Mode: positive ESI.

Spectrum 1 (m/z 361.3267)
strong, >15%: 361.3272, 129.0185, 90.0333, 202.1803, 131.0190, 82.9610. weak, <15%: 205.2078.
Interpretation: No annotation. tR 22.7 min.

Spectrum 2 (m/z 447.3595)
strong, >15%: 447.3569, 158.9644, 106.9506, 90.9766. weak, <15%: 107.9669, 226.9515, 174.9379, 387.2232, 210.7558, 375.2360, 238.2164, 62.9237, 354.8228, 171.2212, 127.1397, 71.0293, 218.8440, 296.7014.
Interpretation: No confident match or formula. tR 22.6 min.

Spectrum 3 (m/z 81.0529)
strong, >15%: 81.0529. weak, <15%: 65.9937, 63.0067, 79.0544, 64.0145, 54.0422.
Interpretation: Unknown. tR 22.7 min.

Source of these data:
Mass spectrometer: Q Exactive HF
Preparation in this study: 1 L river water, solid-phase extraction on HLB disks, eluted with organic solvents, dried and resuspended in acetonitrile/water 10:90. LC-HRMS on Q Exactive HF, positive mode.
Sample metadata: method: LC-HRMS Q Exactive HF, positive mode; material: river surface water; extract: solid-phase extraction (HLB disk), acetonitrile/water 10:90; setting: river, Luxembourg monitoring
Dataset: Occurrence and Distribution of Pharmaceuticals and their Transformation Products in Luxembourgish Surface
